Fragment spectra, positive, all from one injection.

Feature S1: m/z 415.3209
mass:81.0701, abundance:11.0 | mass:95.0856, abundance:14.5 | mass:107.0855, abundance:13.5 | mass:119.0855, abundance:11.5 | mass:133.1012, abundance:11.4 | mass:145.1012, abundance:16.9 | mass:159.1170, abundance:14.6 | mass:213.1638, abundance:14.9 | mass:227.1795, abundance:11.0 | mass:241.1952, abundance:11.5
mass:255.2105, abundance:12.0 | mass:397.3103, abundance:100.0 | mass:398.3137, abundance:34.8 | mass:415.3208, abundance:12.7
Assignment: The ion is C27H43O3+. Likely class: Steroids and steroid derivatives. Observed at 4.4 min.

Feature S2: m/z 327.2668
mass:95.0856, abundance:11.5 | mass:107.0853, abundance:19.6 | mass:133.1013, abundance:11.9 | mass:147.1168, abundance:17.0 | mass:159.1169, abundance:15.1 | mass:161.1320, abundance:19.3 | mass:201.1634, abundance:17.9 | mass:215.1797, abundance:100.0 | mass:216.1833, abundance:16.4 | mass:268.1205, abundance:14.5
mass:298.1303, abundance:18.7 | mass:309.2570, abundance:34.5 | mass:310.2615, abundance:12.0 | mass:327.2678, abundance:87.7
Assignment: The ion is C23H35O+. Likely class: Steroids and steroid derivatives. Observed at 4.4 min.
Structure candidates for C23H34O [M+H]+, most likely first: C=C1C=CCC23CCC4C(CCC5CC(O)CCC54C)C2CCC13: 0.07; C#CC(C)C1CCC2C3CC=C4CC(O)CCC4(C)C3CCC12C: 0.06; CC1CC(O)CC2CCC3=C4CCC5CCCCC5C4=CCC3C12: 0.03; other: 0.84

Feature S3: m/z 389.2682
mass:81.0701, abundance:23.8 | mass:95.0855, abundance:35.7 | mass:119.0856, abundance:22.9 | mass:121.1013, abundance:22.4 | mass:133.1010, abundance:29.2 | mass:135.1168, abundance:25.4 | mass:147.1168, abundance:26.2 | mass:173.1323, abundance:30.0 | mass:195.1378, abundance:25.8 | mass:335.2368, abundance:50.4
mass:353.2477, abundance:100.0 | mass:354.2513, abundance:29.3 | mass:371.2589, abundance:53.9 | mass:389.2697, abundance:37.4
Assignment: The ion is C24H37O4+. Observed at 4.5 min.
Structure candidates, most likely first: CC(CCC(=O)O)C1CCC2C3C(=O)C(O)C4CC(O)CCC4(C)C3CCC12C as [M+H-H2O]+: 0.30; 9(11),(5beta)-Cholenic acid-3alpha-ol-12-one, CC(CCC(=O)O)C1CCC2C3CCC4CC(O)CCC4(C)C3=CC(=O)C12C as [M+H]+: 0.07; 3beta-Hydroxy-11-oxo-5beta-chol-8-en-24-oic Acid, CC(CCC(=O)O)C1CCC2C3=C(C(=O)CC21C)C1(C)CCC(O)CC1CC3 as [M+H]+: 0.05; 3,6-Diketocholanic acid, CC(CCC(=O)O)C1CCC2C3CC(=O)C4CC(=O)CCC4(C)C3CCC12C as [M+H]+: 0.04; other: 0.54

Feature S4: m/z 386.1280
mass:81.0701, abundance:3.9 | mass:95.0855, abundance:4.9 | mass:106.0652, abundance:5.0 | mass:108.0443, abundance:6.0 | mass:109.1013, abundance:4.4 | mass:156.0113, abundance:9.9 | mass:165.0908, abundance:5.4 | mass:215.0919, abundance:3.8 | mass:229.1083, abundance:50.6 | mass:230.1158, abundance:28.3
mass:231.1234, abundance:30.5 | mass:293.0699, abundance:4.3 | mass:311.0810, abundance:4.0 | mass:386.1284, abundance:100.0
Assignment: Fragment formulas: 231.1234 C12H15N4O+, 229.1083 C12H13N4O+, 156.0113 C6H6NO2S+. Likely formula C18H19N5O3S ([M+H]+, ion C18H20N5O3S+). Observed at 4.5 min.
Structure candidates for C18H19N5O3S [M+H]+, most likely first: Nc1ccc(S(=O)(=O)Nc2nc3ccccc3nc2N2CCOCC2)cc1: 0.11; other: 0.89

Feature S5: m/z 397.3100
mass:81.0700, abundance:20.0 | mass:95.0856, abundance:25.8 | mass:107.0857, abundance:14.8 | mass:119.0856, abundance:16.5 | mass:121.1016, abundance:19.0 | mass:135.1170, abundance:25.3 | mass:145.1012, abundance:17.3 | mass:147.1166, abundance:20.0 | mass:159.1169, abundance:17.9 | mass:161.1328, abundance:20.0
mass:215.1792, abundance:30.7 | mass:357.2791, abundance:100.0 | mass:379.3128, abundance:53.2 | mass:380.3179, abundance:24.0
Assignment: Main product ions: 357.2791 C24H37O2+, 215.1792 C16H23+, 161.1328 C12H17+, 135.1170 C10H15+, 95.0856 C7H11+, 81.0700 C6H9+. The ion is C27H41O2+. Observed at 4.5 min.

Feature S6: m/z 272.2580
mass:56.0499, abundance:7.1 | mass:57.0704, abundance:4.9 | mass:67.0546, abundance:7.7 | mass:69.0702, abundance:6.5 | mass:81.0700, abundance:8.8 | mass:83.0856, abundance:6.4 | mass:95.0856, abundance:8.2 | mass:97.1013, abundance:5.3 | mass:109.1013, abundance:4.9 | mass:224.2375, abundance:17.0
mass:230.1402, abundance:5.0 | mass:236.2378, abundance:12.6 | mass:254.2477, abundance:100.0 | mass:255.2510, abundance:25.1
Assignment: Peaks explained: 254.2477 C16H32NO+, 236.2378 C16H30N+, 224.2375 C15H30N+. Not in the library, but it fragments like SPB 17:1;O2 offset by -14.0157 = -CH2. 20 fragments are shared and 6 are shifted. So [M+H]+ of C16H33NO2. Treat the relationship as a lead only. Observed at 4.5 min.

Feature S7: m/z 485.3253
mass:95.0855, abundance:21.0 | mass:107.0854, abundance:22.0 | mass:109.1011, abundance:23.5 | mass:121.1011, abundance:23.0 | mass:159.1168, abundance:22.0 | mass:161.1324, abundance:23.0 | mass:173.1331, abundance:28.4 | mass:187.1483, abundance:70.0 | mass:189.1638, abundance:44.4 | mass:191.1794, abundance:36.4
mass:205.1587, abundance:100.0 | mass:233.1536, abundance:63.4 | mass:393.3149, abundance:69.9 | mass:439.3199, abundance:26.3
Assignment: Peaks explained: 393.3149 C28H41O+, 233.1536 C15H21O2+, 205.1587 C14H21O+, 187.1483 C14H19+. Likely formula C30H44O5 ([M+H]+, ion C30H45O5+). Observed at 4.6 min.

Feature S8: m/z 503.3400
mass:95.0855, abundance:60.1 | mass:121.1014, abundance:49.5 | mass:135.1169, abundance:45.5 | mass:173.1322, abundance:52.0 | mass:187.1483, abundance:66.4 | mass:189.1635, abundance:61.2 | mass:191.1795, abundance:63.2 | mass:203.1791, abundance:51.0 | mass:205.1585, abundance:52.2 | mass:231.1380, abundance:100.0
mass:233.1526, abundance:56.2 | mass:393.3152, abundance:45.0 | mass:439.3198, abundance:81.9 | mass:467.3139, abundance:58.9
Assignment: Fragment formulas: 439.3198 C29H43O3+, 231.1380 C15H19O2+, 191.1795 C14H23+, 187.1483 C14H19+. The ion is C30H47O6+. Likely class: Prenol lipids. Observed at 4.6 min.

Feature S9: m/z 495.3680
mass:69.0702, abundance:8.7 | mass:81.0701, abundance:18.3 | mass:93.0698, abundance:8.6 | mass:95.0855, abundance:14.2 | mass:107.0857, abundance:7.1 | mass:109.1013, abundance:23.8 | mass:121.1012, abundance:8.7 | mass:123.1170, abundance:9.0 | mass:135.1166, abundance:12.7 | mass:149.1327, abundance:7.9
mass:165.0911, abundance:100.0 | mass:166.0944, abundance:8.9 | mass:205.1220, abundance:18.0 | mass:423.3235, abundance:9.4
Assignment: Fragments: 205.1220 C13H17O2+, 165.0911 C10H13O2+, 109.1013 C8H13+, 81.0701 C6H9+. Likely formula C29H50O6 ([M+H]+, ion C29H51O6+). Observed at 4.6 min.

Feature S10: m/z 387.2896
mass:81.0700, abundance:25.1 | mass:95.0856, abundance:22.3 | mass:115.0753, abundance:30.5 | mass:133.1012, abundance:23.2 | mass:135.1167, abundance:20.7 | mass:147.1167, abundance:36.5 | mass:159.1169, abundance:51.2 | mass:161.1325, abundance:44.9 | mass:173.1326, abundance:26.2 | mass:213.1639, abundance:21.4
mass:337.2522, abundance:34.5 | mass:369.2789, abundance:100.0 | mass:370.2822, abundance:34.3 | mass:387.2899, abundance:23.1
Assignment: The ion is C25H39O3+. Likely class: Steroids and steroid derivatives. Observed at 4.6 min.

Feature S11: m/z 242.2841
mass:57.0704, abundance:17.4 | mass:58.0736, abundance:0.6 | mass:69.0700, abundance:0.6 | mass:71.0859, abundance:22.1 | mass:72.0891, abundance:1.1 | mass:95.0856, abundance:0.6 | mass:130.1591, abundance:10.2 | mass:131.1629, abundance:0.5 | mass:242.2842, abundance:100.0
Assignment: Peaks explained: 130.1591 C8H20N+, 71.0859 C5H11+, 57.0704 C4H9+. The ion is C16H36N+. Observed at 4.6 min.

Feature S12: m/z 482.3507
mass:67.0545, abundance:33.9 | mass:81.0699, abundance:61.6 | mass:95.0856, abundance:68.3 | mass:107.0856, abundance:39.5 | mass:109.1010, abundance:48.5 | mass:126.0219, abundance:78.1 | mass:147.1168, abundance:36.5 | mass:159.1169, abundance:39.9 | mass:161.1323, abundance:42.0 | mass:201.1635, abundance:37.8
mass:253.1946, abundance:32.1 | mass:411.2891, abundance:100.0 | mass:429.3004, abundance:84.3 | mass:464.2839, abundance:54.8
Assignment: Fragments: 429.3004 C27H41O4+, 411.2891 C27H39O3+, 161.1323 C12H17+, 109.1010 C8H13+, 95.0856 C7H11+, 81.0699 C6H9+. Likely formula C27H44O6 ([M+NH4]+, ion C27H48NO6+). Likely class: Steroids and steroid derivatives. Observed at 4.6 min.
Structure candidates for C27H44O6 [M+NH4]+, most likely first: CC(CC=CC(CO)C(=O)O)C1CCC2C3C(O)CC4CC(O)CCC4(C)C3CC(O)C12C: 0.14; other: 0.86

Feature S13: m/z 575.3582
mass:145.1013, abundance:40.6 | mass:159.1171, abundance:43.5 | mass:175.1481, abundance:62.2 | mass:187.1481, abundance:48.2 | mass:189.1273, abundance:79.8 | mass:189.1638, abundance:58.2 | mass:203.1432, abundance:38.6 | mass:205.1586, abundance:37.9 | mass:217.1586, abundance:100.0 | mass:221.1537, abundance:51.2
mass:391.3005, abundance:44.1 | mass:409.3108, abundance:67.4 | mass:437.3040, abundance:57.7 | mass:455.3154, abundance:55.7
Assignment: Likely formula C33H50O8 ([M+H]+, ion C33H51O8+). Observed at 4.6 min.

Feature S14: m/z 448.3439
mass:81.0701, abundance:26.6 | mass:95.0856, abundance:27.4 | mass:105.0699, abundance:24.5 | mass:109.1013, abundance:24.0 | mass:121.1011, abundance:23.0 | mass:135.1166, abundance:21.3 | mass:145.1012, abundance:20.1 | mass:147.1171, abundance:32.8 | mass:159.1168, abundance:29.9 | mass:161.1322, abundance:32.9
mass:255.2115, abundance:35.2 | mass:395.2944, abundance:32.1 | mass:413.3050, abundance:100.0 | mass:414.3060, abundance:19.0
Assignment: Likely formula C27H42O4 ([M+NH4]+, ion C27H46NO4+). Observed at 4.7 min.

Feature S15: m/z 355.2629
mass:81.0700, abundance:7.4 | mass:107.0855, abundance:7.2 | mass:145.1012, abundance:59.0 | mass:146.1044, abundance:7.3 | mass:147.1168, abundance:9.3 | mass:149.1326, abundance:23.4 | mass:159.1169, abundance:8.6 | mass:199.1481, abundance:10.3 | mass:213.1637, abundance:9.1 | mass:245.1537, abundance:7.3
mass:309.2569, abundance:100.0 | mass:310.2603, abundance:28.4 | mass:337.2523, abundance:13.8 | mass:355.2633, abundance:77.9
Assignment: Assigned ions: 337.2523 C24H33O+, 309.2569 C23H33+, 149.1326 C11H17+, 145.1012 C11H13+. The ion is C24H35O2+. Observed at 4.7 min.

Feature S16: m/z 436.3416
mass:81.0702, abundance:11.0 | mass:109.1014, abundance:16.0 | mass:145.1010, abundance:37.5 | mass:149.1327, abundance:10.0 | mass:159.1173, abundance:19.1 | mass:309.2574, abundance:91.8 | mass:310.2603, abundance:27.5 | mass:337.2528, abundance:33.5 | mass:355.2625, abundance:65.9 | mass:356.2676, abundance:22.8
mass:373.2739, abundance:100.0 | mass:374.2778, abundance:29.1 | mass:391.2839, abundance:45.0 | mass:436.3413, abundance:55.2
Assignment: Fragment formulas: 391.2839 C24H39O4+, 373.2739 C24H37O3+, 355.2625 C24H35O2+, 337.2528 C24H33O+, 309.2574 C23H33+, 145.1010 C11H13+. Likely formula C26H42O4 ([M+NH4]+, ion C26H46NO4+). Observed at 4.7 min.
Structure candidates for C26H42O4 [M+NH4]+, most likely first: CCOC(=O)CCC(C)C1CCC2C3CCC4CC(O)CCC4(C)C3CC(=O)C12C (in silico): 0.13; COC(=O)CCC(C)C1CCC2C3CCC4CC(OC)CCC4(C)C3CC(=O)C12C: 0.06; other: 0.81

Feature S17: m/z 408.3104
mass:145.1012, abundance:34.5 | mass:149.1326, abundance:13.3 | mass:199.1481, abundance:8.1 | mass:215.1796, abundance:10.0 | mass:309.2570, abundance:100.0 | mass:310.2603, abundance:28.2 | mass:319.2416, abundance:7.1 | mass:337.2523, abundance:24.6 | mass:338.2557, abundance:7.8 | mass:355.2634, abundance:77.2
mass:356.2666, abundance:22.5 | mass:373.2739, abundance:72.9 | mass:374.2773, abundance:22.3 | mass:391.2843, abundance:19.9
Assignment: C24H38O4, [M+NH4]+: 12-Ketolithocholic acid or an isomer (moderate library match). CC(CCC(=O)O)C1CCC2C3CCC4CC(O)CCC4(C)C3CC(=O)C12C. Observed at 4.7 min.

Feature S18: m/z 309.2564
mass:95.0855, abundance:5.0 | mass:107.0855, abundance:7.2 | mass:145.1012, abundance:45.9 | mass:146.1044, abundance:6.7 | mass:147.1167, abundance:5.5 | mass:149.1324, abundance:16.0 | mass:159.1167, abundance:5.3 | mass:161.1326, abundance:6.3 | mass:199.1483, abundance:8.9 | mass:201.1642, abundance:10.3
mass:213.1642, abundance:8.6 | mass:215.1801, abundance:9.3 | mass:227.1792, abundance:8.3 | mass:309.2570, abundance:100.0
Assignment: The ion is C23H33+. May be an in-source fragment. Observed at 4.7 min.

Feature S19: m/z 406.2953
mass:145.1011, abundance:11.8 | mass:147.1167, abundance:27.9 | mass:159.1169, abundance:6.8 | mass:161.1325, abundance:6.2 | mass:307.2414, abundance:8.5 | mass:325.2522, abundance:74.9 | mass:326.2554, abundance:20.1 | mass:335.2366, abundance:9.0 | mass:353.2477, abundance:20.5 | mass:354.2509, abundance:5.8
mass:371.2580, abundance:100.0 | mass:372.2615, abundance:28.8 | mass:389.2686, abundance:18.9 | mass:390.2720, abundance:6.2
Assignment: Likely formula C24H36O4 ([M+NH4]+, ion C24H40NO4+). Observed at 4.8 min.
Structure candidates for C24H36O4 [M+NH4]+, most likely first: 3,12-Diketocholanic acid, CC(CCC(=O)O)C1CCC2C3CCC4CC(=O)CCC4(C)C3CC(=O)C12C: 0.45; 3,7-Diketocholanic acid, CC(CCC(=O)O)C1CCC2C3C(=O)CC4CC(=O)CCC4(C)C3CCC12C: 0.07; other: 0.48

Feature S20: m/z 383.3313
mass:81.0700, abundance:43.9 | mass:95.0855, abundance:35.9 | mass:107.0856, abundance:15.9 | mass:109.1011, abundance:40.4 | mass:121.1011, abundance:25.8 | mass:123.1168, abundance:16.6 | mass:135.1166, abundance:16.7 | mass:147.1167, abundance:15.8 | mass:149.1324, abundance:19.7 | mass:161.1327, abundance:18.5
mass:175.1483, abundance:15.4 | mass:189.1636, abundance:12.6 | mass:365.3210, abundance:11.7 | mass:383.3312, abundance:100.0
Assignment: The ion is C27H43O+. Observed at 4.8 min.

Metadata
Organism or sample type: Mus musculus
Acquired on: Q Exactive
Preparation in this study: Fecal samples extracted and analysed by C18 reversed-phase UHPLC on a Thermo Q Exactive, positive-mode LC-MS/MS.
Run details: latitude and longitude as deposited: 42.06 N, 87.67 W; method: C18 RP UHPLC, Q Exactive, positive mode; material: feces; strain: C57BL/6N; treatment: sleep disruption; time: before sleep disruption; medium: high-fat diet
Dataset: ONR MouseStudy
Accession: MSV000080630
